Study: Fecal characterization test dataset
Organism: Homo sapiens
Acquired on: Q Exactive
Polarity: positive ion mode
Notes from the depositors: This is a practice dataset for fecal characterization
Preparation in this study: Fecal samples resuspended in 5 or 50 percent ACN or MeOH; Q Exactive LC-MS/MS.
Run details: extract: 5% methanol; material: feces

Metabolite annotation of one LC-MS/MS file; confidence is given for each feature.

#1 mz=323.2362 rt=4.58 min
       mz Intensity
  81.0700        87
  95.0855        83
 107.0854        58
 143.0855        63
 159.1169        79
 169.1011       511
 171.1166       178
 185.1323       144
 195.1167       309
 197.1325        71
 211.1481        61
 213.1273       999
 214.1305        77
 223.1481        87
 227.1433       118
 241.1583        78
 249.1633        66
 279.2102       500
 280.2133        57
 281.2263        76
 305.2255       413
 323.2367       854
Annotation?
Best ion formula, uncertain: C23H31O+.
Annotated peaks: m/z 81.0700 C6H9+; m/z 95.0855 C7H11+; m/z 107.0854 C8H11+; m/z 143.0855 C11H11+; m/z 159.1169 C12H15+; m/z 169.1011 C13H13+; m/z 171.1166 C13H15+; m/z 185.1323 C14H17+; m/z 195.1167 C15H15+; m/z 197.1325 C15H17+; m/z 211.1481 C16H19+; m/z 213.1273 C15H17O+; m/z 223.1481 C17H19+; m/z 227.1433 C16H19O+ (C7H12 lost); m/z 241.1583 C17H21O+ (C6H10 lost); m/z 249.1633 C19H21+ (C4H10O lost); m/z 279.2102 C21H27+ (C2H4O lost); m/z 281.2263 C21H29+ (C2H2O lost); m/z 305.2255 C23H29+ (H2O lost); m/z 323.2367 precursor

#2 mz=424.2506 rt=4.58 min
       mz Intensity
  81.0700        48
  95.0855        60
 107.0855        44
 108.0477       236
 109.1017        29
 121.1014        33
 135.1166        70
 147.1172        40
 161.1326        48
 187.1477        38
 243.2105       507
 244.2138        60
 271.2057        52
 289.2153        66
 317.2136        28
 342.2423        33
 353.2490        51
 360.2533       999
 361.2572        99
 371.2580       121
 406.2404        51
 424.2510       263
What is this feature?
Best ion formula, uncertain: C23H38NO4S+.
Annotated peaks: m/z 81.0700 C6H9+; m/z 95.0855 C7H11+; m/z 107.0855 C8H11+; m/z 108.0477 C3H10NOS+; m/z 135.1166 C10H15+; m/z 161.1326 C12H17+; m/z 243.2105 C18H27+; m/z 271.2057 C19H27O+; m/z 289.2153 C19H29O2+; m/z 360.2533 C22H34NO3+ (CH4OS lost); m/z 406.2404 C23H36NO3S+ (H2O lost); m/z 424.2510 precursor

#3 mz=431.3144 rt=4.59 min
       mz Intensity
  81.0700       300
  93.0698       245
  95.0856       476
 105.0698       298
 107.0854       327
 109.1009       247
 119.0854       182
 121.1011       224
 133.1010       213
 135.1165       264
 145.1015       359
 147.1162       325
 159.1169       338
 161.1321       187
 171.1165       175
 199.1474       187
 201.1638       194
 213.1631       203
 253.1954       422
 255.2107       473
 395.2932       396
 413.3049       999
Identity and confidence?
Ion formula C27H43O4+; adduct and structure open. Class: Steroids and steroid derivatives.
Annotated peaks: m/z 81.0700 C6H9+; m/z 93.0698 C7H9+; m/z 95.0856 C7H11+; m/z 105.0698 C8H9+; m/z 107.0854 C8H11+; m/z 109.1009 C8H13+; m/z 119.0854 C9H11+; m/z 121.1011 C9H13+; m/z 133.1010 C10H13+; m/z 135.1165 C10H15+; m/z 145.1015 C11H13+; m/z 147.1162 C11H15+; m/z 159.1169 C12H15+; m/z 161.1321 C12H17+; m/z 171.1165 C13H15+; m/z 199.1474 C15H19+; m/z 201.1638 C15H21+; m/z 213.1631 C16H21+; m/z 253.1954 C19H25+; m/z 255.2107 C19H27+; m/z 395.2932 C27H39O2+ (2 H2O lost); m/z 413.3049 C27H41O3+ (H2O lost)

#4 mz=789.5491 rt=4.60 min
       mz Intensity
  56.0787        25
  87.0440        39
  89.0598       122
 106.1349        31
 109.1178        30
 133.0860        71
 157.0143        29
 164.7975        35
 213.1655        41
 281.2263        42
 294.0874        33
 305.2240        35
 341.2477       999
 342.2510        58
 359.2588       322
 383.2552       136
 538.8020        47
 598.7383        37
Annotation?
Ion formula C46H77O10+; adduct and structure open.
Annotated peaks: m/z 281.2263 C21H29+; m/z 341.2477 C23H33O2+; m/z 359.2588 C23H35O3+
Ranked candidates for C23H38O5 [2M+H]+: Norcholic acid, CC(CC(=O)O)C1CCC2C3C(O)CC4CC(O)CCC4(C)C3CC(O)C12C: 0.30; Noravicholic acid, CC(CC(=O)O)C1C(O)CC2C3C(O)CC4CC(O)CCC4(C)C3CCC21C: 0.15; not listed: 0.55

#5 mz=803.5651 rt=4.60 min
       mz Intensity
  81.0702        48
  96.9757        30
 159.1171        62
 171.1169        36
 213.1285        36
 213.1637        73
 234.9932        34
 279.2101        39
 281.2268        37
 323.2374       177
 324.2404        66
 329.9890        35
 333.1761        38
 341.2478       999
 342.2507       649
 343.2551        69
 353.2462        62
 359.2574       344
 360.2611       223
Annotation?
No annotation.

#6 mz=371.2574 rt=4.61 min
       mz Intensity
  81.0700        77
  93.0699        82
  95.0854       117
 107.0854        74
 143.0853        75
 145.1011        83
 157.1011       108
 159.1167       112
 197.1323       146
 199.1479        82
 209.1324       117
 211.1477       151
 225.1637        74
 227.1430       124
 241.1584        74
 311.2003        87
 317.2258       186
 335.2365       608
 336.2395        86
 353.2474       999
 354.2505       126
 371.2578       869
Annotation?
Ion formula C24H35O3+; adduct and structure open. Class: Steroids and steroid derivatives.
Annotated peaks: m/z 81.0700 C6H9+; m/z 93.0699 C7H9+; m/z 95.0854 C7H11+; m/z 107.0854 C8H11+; m/z 143.0853 C11H11+; m/z 145.1011 C11H13+; m/z 157.1011 C12H13+; m/z 159.1167 C12H15+; m/z 197.1323 C15H17+; m/z 199.1479 C15H19+; m/z 209.1324 C16H17+; m/z 211.1477 C16H19+; m/z 225.1637 C17H21+; m/z 227.1430 C16H19O+; m/z 241.1584 C17H21O+; m/z 311.2003 C21H27O2+ (C3H8O lost); m/z 317.2258 C24H29+ (3 H2O lost); m/z 335.2365 C24H31O+ (2 H2O lost); m/z 353.2474 C24H33O2+ (H2O lost); m/z 371.2578 precursor

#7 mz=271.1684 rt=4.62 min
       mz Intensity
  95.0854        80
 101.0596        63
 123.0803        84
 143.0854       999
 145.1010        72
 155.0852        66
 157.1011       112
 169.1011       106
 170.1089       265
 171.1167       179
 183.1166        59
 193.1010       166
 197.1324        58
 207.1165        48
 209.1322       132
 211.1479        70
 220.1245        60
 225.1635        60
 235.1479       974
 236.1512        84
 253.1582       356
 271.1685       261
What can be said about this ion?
Ion formula C18H23O2+; adduct and structure open.
Annotated peaks: m/z 95.0854 C7H11+; m/z 101.0596 C5H9O2+; m/z 123.0803 C8H11O+; m/z 143.0854 C11H11+; m/z 145.1010 C11H13+; m/z 155.0852 C12H11+; m/z 157.1011 C12H13+; m/z 169.1011 C13H13+; m/z 170.1089 C13H14+•; m/z 171.1167 C13H15+; m/z 183.1166 C14H15+ (C4H8O2 lost); m/z 193.1010 C15H13+ (C3H10O2 lost); m/z 197.1324 C15H17+ (C3H6O2 lost); m/z 207.1165 C16H15+ (C2H8O2 lost); m/z 209.1322 C16H17+ (C2H6O2 lost); m/z 211.1479 C16H19+ (C2H4O2 lost); m/z 225.1635 C17H21+ (CH2O2 lost); m/z 235.1479 C18H19+ (2 H2O lost); m/z 253.1582 C18H21O+ (H2O lost); m/z 271.1685 precursor

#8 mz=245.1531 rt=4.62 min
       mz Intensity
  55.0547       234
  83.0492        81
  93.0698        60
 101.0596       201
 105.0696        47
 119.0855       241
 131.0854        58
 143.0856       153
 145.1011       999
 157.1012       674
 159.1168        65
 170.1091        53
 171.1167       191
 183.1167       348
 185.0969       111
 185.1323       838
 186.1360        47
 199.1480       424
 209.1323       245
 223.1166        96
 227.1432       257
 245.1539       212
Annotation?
Ion formula C16H21O2+; adduct and structure open.
Annotated peaks: m/z 55.0547 C4H7+; m/z 83.0492 C5H7O+; m/z 93.0698 C7H9+; m/z 101.0596 C5H9O2+; m/z 105.0696 C8H9+; m/z 119.0855 C9H11+; m/z 131.0854 C10H11+; m/z 143.0856 C11H11+; m/z 145.1011 C11H13+; m/z 157.1012 C12H13+ (C4H8O2 lost); m/z 159.1168 C12H15+ (C4H6O2 lost); m/z 171.1167 C13H15+ (C3H6O2 lost); m/z 183.1167 C14H15+ (C2H6O2 lost); m/z 185.0969 C13H13O+ (C3H8O lost); m/z 185.1323 C14H17+ (C2H4O2 lost); m/z 199.1480 C15H19+ (CH2O2 lost); m/z 209.1323 C16H17+ (2 H2O lost); m/z 227.1432 C16H19O+ (H2O lost); m/z 245.1539 precursor

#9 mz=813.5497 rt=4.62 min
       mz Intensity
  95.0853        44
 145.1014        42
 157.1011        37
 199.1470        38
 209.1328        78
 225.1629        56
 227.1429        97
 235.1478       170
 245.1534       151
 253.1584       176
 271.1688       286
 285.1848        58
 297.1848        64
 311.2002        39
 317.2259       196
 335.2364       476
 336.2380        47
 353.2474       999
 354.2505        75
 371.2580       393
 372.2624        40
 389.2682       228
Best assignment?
Ion formula C48H77O10+; adduct and structure open. Class: Steroids and steroid derivatives.
Annotated peaks: m/z 95.0853 C7H11+; m/z 145.1014 C11H13+; m/z 209.1328 C16H17+; m/z 225.1629 C17H21+; m/z 227.1429 C16H19O+; m/z 235.1478 C18H19+; m/z 245.1534 C16H21O2+; m/z 253.1584 C18H21O+; m/z 271.1688 C18H23O2+; m/z 285.1848 C19H25O2+; m/z 297.1848 C20H25O2+; m/z 317.2259 C24H29+; m/z 335.2364 C24H31O+; m/z 353.2474 C24H33O2+; m/z 371.2580 C24H35O3+; m/z 389.2682 C24H37O4+
Ranked candidates for C24H38O5 [2M+H]+: 3-alpha-7-beta-12-keto, CC(CCC(=O)O)C1CCC2C3C(O)CC4CC(O)CCC4(C)C3CC(=O)C12C: 0.30; not listed: 0.70

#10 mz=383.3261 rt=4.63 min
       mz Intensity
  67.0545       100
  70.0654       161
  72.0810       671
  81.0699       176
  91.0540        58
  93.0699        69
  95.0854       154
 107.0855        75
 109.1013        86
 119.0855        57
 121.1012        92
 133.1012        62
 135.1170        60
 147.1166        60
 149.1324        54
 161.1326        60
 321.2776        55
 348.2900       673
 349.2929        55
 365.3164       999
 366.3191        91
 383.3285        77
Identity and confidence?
Likely formula C22H42N2O3 ([M+H]+, ion C22H43N2O3+).
Annotated peaks: m/z 67.0545 C5H7+; m/z 70.0654 C4H8N+; m/z 72.0810 C4H10N+; m/z 81.0699 C6H9+; m/z 91.0540 C7H7+; m/z 93.0699 C7H9+; m/z 95.0854 C7H11+; m/z 107.0855 C8H11+; m/z 109.1013 C8H13+; m/z 119.0855 C9H11+; m/z 121.1012 C9H13+; m/z 133.1012 C10H13+; m/z 135.1170 C10H15+; m/z 147.1166 C11H15+; m/z 149.1324 C11H17+; m/z 161.1326 C12H17+; m/z 321.2776 C21H37O2+ (CH6N2O lost); m/z 348.2900 C22H38NO2+ (H2O + NH3 lost); m/z 365.3164 C22H41N2O2+ (H2O lost); m/z 383.3285 precursor

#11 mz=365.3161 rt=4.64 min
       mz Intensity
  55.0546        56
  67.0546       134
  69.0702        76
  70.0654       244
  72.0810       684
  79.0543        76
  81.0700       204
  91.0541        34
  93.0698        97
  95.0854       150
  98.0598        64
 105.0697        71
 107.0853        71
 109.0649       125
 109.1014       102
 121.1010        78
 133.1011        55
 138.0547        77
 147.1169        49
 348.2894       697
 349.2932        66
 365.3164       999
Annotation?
Ion formula C22H41N2O2+; adduct and structure open.
Annotated peaks: m/z 55.0546 C4H7+; m/z 67.0546 C5H7+; m/z 69.0702 C5H9+; m/z 70.0654 C4H8N+; m/z 72.0810 C4H10N+; m/z 79.0543 C6H7+; m/z 81.0700 C6H9+; m/z 91.0541 C7H7+; m/z 93.0698 C7H9+; m/z 95.0854 C7H11+; m/z 98.0598 C5H8NO+; m/z 105.0697 C8H9+; m/z 107.0853 C8H11+; m/z 109.0649 C7H9O+; m/z 109.1014 C8H13+; m/z 121.1010 C9H13+; m/z 133.1011 C10H13+; m/z 138.0547 C7H8NO2+; m/z 147.1169 C11H15+; m/z 348.2894 C22H38NO2+ (NH3 lost); m/z 365.3164 precursor

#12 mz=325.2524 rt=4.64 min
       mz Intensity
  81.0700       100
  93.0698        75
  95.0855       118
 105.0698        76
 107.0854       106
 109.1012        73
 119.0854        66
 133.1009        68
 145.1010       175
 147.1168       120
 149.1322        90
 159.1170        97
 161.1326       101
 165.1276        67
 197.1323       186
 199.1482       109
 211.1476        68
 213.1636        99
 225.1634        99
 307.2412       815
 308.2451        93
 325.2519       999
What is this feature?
Ion formula C23H33O+; adduct and structure open.
Annotated peaks: m/z 81.0700 C6H9+; m/z 93.0698 C7H9+; m/z 95.0855 C7H11+; m/z 105.0698 C8H9+; m/z 107.0854 C8H11+; m/z 109.1012 C8H13+; m/z 119.0854 C9H11+; m/z 133.1009 C10H13+; m/z 145.1010 C11H13+; m/z 147.1168 C11H15+; m/z 149.1322 C11H17+; m/z 159.1170 C12H15+; m/z 161.1326 C12H17+; m/z 165.1276 C11H17O+; m/z 197.1323 C15H17+; m/z 199.1482 C15H19+; m/z 211.1476 C16H19+; m/z 213.1636 C16H21+; m/z 225.1634 C17H21+; m/z 307.2412 C23H31+ (H2O lost); m/z 325.2519 precursor

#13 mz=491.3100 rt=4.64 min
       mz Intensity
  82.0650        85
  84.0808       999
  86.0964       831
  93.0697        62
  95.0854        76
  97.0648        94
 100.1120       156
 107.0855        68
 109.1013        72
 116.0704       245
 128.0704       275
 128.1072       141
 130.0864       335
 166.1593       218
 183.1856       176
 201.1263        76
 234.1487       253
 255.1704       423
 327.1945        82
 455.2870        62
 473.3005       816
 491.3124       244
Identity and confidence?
Ion formula C27H43N2O6+; adduct and structure open.
Annotated peaks: m/z 82.0650 C5H8N+; m/z 84.0808 C5H10N+; m/z 86.0964 C5H12N+; m/z 93.0697 C7H9+; m/z 95.0854 C7H11+; m/z 97.0648 C6H9O+; m/z 100.1120 C6H14N+; m/z 107.0855 C8H11+; m/z 109.1013 C8H13+; m/z 116.0704 C5H10NO2+; m/z 128.0704 C6H10NO2+; m/z 128.1072 C7H14NO+; m/z 130.0864 C6H12NO2+; m/z 166.1593 C11H20N+; m/z 183.1856 C11H23N2+; m/z 201.1263 C14H17O+; m/z 234.1487 C14H20NO2+; m/z 255.1704 C13H23N2O3+; m/z 327.1945 C21H27O3+; m/z 473.3005 C27H41N2O5+ (H2O lost); m/z 491.3124 precursor

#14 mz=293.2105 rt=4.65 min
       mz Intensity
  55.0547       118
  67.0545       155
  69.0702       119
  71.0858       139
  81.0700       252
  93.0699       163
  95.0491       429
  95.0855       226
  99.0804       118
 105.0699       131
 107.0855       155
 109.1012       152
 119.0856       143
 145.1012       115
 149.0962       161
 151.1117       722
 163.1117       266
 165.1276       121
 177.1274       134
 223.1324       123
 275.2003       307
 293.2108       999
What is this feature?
Ion formula C18H29O3+; adduct and structure open.
Annotated peaks: m/z 55.0547 C4H7+; m/z 67.0545 C5H7+; m/z 69.0702 C5H9+; m/z 71.0858 C5H11+; m/z 81.0700 C6H9+; m/z 93.0699 C7H9+; m/z 95.0491 C6H7O+; m/z 95.0855 C7H11+; m/z 99.0804 C6H11O+; m/z 105.0699 C8H9+; m/z 107.0855 C8H11+; m/z 109.1012 C8H13+; m/z 119.0856 C9H11+; m/z 145.1012 C11H13+; m/z 149.0962 C10H13O+; m/z 151.1117 C10H15O+; m/z 163.1117 C11H15O+; m/z 165.1276 C11H17O+; m/z 177.1274 C12H17O+; m/z 223.1324 C13H19O3+ (C5H10 lost); m/z 275.2003 C18H27O2+ (H2O lost); m/z 293.2108 precursor

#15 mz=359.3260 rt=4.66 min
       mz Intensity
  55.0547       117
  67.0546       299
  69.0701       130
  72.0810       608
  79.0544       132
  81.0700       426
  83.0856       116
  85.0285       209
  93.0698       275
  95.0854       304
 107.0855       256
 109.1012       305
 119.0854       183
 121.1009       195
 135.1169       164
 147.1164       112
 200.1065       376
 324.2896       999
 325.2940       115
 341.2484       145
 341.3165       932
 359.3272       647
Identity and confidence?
Likely formula C20H42N2O3 ([M+H]+, ion C20H43N2O3+).
Annotated peaks: m/z 55.0547 C4H7+; m/z 67.0546 C5H7+; m/z 69.0701 C5H9+; m/z 72.0810 C4H10N+; m/z 79.0544 C6H7+; m/z 81.0700 C6H9+; m/z 83.0856 C6H11+; m/z 85.0285 C4H5O2+; m/z 93.0698 C7H9+; m/z 95.0854 C7H11+; m/z 107.0855 C8H11+; m/z 109.1012 C8H13+; m/z 119.0854 C9H11+; m/z 121.1009 C9H13+; m/z 135.1169 C10H15+; m/z 147.1164 C11H15+; m/z 324.2896 C20H38NO2+ (H2O + NH3 lost); m/z 341.3165 C20H41N2O2+ (H2O lost); m/z 359.3272 precursor
Ranked candidates for C20H42N2O3 [M+H]+: NCCCCNC(=O)CCCCCCCCC(O)CCCCCCO (in silico): 0.07; NCCCCNC(=O)CCCCCCCC(O)CCCCCCCO (in silico): 0.04; not listed: 0.89

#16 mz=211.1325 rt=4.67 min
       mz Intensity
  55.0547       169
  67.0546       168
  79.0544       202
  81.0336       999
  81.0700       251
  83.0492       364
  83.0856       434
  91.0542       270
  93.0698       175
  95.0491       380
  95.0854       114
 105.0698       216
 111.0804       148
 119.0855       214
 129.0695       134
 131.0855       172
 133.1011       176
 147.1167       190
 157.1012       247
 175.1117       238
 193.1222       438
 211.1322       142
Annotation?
Ion formula C12H19O3+; adduct and structure open.
Annotated peaks: m/z 55.0547 C4H7+; m/z 67.0546 C5H7+; m/z 79.0544 C6H7+; m/z 81.0336 C5H5O+; m/z 81.0700 C6H9+; m/z 83.0492 C5H7O+; m/z 83.0856 C6H11+; m/z 91.0542 C7H7+; m/z 93.0698 C7H9+; m/z 95.0491 C6H7O+; m/z 95.0854 C7H11+; m/z 105.0698 C8H9+; m/z 111.0804 C7H11O+; m/z 119.0855 C9H11+ (C3H8O3 lost); m/z 129.0695 C10H9+ (C2H10O3 lost); m/z 131.0855 C10H11+ (C2H8O3 lost); m/z 133.1011 C10H13+ (C2H6O3 lost); m/z 147.1167 C11H15+ (CH2O2 + H2O lost); m/z 157.1012 C12H13+ (3 H2O lost); m/z 175.1117 C12H15O+ (2 H2O lost); m/z 193.1222 C12H17O2+ (H2O lost); m/z 211.1322 precursor

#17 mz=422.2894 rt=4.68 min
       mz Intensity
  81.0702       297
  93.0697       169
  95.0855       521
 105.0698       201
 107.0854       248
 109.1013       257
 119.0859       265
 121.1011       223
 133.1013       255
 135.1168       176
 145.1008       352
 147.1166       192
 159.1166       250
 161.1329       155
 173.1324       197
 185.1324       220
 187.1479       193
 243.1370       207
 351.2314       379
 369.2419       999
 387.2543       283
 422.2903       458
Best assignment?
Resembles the [M+NH4]+ spectrum of 12-Ketolithocholic acid (CC(CCC(=O)O)C1CCC2C3CCC4CC(O)CCC4(C)C3CC(=O)C12C, m/z 408.3108); the precursor differs by +O -H2. 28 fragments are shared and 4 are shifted. Formula C24H36O5, [M+NH4]+. The scaffold is a hypothesis.
Annotated peaks: m/z 81.0702 C6H9+; m/z 93.0697 C7H9+; m/z 95.0855 C7H11+; m/z 105.0698 C8H9+; m/z 107.0854 C8H11+; m/z 109.1013 C8H13+; m/z 119.0859 C9H11+; m/z 121.1011 C9H13+; m/z 133.1013 C10H13+; m/z 135.1168 C10H15+; m/z 145.1008 C11H13+; m/z 147.1166 C11H15+; m/z 159.1166 C12H15+; m/z 161.1329 C12H17+; m/z 173.1324 C13H17+; m/z 185.1324 C14H17+; m/z 187.1479 C14H19+; m/z 351.2314 C24H31O2+ (H9NO3 lost); m/z 369.2419 C24H33O3+ (2 H2O + NH3 lost); m/z 422.2903 precursor

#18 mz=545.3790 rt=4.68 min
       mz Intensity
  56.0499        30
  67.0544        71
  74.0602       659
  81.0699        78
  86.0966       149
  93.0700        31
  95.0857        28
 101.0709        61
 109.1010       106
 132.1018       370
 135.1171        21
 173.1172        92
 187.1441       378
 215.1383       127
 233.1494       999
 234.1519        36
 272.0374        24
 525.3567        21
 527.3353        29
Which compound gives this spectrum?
Ion formula C28H53N2O8+; adduct and structure open.
Annotated peaks: m/z 67.0544 C5H7+; m/z 74.0602 C3H8NO+; m/z 81.0699 C6H9+; m/z 86.0966 C5H12N+; m/z 101.0709 C4H9N2O+; m/z 109.1010 C8H13+; m/z 132.1018 C6H14NO2+; m/z 173.1172 C9H17O3+; m/z 187.1441 C9H19N2O2+; m/z 215.1383 C10H19N2O3+; m/z 233.1494 C10H21N2O4+

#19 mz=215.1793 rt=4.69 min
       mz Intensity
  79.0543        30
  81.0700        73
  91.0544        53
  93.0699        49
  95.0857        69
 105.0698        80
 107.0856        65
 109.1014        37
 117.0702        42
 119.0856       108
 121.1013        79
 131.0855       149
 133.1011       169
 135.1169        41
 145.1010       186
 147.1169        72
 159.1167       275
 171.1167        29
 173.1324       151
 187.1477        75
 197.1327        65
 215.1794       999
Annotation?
Ion formula C16H23+; adduct and structure open.
Annotated peaks: m/z 79.0543 C6H7+; m/z 81.0700 C6H9+; m/z 91.0544 C7H7+; m/z 93.0699 C7H9+; m/z 95.0857 C7H11+; m/z 105.0698 C8H9+; m/z 107.0856 C8H11+; m/z 109.1014 C8H13+; m/z 117.0702 C9H9+ (C7H14 lost); m/z 119.0856 C9H11+ (C7H12 lost); m/z 121.1013 C9H13+ (C7H10 lost); m/z 131.0855 C10H11+ (C6H12 lost); m/z 133.1011 C10H13+ (C6H10 lost); m/z 135.1169 C10H15+ (C6H8 lost); m/z 145.1010 C11H13+ (C5H10 lost); m/z 147.1169 C11H15+ (C5H8 lost); m/z 159.1167 C12H15+ (C4H8 lost); m/z 171.1167 C13H15+ (C3H8 lost); m/z 173.1324 C13H17+ (C3H6 lost); m/z 187.1477 C14H19+ (C2H4 lost); m/z 215.1794 precursor

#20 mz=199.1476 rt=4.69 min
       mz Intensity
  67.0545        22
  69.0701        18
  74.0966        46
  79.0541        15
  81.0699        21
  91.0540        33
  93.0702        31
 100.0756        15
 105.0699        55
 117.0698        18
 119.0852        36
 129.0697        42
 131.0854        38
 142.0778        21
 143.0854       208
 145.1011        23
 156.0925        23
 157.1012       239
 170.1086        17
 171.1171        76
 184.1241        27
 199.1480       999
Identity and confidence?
Ion formula C15H19+; adduct and structure open.
Annotated peaks: m/z 67.0545 C5H7+; m/z 69.0701 C5H9+; m/z 79.0541 C6H7+; m/z 81.0699 C6H9+; m/z 91.0540 C7H7+; m/z 93.0702 C7H9+; m/z 105.0699 C8H9+ (C7H10 lost); m/z 117.0698 C9H9+ (C6H10 lost); m/z 119.0852 C9H11+ (C6H8 lost); m/z 129.0697 C10H9+ (C5H10 lost); m/z 131.0854 C10H11+ (C5H8 lost); m/z 143.0854 C11H11+ (C4H8 lost); m/z 145.1011 C11H13+ (C4H6 lost); m/z 157.1012 C12H13+ (C3H6 lost); m/z 171.1171 C13H15+ (C2H4 lost); m/z 184.1241 C14H16+•; m/z 199.1480 precursor

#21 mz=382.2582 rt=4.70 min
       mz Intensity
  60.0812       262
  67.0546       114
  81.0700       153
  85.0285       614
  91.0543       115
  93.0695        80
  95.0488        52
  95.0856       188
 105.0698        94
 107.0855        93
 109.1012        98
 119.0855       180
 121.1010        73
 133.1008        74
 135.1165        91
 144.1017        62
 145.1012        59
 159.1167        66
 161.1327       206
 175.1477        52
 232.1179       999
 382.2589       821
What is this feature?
Level 3: CAR 14:3;O | C21H35NO5 | [M+H]+.
Annotated peaks: m/z 60.0812 C3H10N+; m/z 67.0546 C5H7+; m/z 81.0700 C6H9+; m/z 85.0285 C4H5O2+; m/z 91.0543 C7H7+; m/z 93.0695 C7H9+; m/z 95.0488 C6H7O+; m/z 95.0856 C7H11+; m/z 105.0698 C8H9+; m/z 107.0855 C8H11+; m/z 109.1012 C8H13+; m/z 119.0855 C9H11+; m/z 121.1010 C9H13+; m/z 133.1008 C10H13+; m/z 135.1165 C10H15+; m/z 144.1017 C7H14NO2+; m/z 145.1012 C11H13+; m/z 159.1167 C12H15+; m/z 161.1327 C12H17+; m/z 175.1477 C13H19+; m/z 232.1179 C10H18NO5+; m/z 382.2589 precursor

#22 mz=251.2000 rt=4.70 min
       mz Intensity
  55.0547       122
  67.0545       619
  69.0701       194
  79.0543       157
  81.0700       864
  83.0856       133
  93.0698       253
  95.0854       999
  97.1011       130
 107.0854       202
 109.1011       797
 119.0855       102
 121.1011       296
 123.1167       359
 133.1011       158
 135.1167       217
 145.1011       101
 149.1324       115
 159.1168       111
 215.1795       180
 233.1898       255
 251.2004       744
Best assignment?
Ion formula C16H27O2+; adduct and structure open. Class: Fatty Acyls.
Annotated peaks: m/z 55.0547 C4H7+; m/z 67.0545 C5H7+; m/z 69.0701 C5H9+; m/z 79.0543 C6H7+; m/z 81.0700 C6H9+; m/z 83.0856 C6H11+; m/z 93.0698 C7H9+; m/z 95.0854 C7H11+; m/z 97.1011 C7H13+; m/z 107.0854 C8H11+; m/z 109.1011 C8H13+; m/z 119.0855 C9H11+; m/z 121.1011 C9H13+; m/z 123.1167 C9H15+; m/z 133.1011 C10H13+; m/z 135.1167 C10H15+; m/z 149.1324 C11H17+; m/z 215.1795 C16H23+ (2 H2O lost); m/z 233.1898 C16H25O+ (H2O lost); m/z 251.2004 precursor

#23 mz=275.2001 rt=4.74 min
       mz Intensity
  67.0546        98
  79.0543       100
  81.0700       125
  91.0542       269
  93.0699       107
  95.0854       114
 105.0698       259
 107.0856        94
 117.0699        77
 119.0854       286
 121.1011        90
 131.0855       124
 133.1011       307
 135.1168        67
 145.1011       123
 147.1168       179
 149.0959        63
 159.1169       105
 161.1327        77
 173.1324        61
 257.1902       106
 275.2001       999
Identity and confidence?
Ion formula C18H27O2+; adduct and structure open. Class: Fatty Acyls.
Annotated peaks: m/z 67.0546 C5H7+; m/z 79.0543 C6H7+; m/z 81.0700 C6H9+; m/z 91.0542 C7H7+; m/z 93.0699 C7H9+; m/z 95.0854 C7H11+; m/z 105.0698 C8H9+; m/z 107.0856 C8H11+; m/z 117.0699 C9H9+; m/z 119.0854 C9H11+; m/z 121.1011 C9H13+; m/z 131.0855 C10H11+; m/z 133.1011 C10H13+; m/z 135.1168 C10H15+; m/z 145.1011 C11H13+; m/z 147.1168 C11H15+; m/z 149.0959 C10H13O+; m/z 159.1169 C12H15+; m/z 161.1327 C12H17+; m/z 173.1324 C13H17+; m/z 257.1902 C18H25O+ (H2O lost); m/z 275.2001 precursor

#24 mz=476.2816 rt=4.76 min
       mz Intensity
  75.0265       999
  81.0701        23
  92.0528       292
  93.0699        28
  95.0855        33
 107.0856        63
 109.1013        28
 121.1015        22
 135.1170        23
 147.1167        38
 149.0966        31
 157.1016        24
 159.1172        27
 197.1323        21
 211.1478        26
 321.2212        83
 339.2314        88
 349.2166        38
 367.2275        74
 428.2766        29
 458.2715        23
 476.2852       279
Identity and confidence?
Likely formula C27H41NO4S ([M+H]+, ion C27H42NO4S+). Class: Steroids and steroid derivatives.
Annotated peaks: m/z 75.0265 C3H7S+; m/z 92.0528 C3H10NS+; m/z 107.0856 C8H11+; m/z 321.2212 C23H29O+; m/z 339.2314 C23H31O2+; m/z 367.2275 C24H31O3+; m/z 476.2852 precursor
Ranked candidates for C27H41NO4S [M+H]+: CSCCNC(=O)CCC(C)C1CCC2C3CC(=O)C4CC(=O)CCC4(C)C3CC(=O)C12C (in silico): 0.17; CSCCNC(=O)CCC(C)C1CCC2C3C(=O)CC4CC(=O)CCC4(C)C3CC(=O)C12C (in silico): 0.06; not listed: 0.77

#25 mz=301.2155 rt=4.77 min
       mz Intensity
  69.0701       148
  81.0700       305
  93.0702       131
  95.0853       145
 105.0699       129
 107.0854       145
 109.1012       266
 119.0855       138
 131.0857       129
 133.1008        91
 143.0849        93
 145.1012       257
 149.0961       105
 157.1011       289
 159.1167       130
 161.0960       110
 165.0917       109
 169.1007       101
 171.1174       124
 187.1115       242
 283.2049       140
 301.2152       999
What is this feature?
Ion formula C20H29O2+; adduct and structure open.
Annotated peaks: m/z 69.0701 C5H9+; m/z 81.0700 C6H9+; m/z 93.0702 C7H9+; m/z 95.0853 C7H11+; m/z 105.0699 C8H9+; m/z 107.0854 C8H11+; m/z 109.1012 C8H13+; m/z 119.0855 C9H11+; m/z 131.0857 C10H11+; m/z 133.1008 C10H13+; m/z 143.0849 C11H11+; m/z 145.1012 C11H13+; m/z 149.0961 C10H13O+; m/z 157.1011 C12H13+; m/z 159.1167 C12H15+; m/z 161.0960 C11H13O+; m/z 165.0917 C10H13O2+; m/z 169.1007 C13H13+; m/z 171.1174 C13H15+; m/z 187.1115 C13H15O+; m/z 283.2049 C20H27O+ (H2O lost); m/z 301.2152 precursor
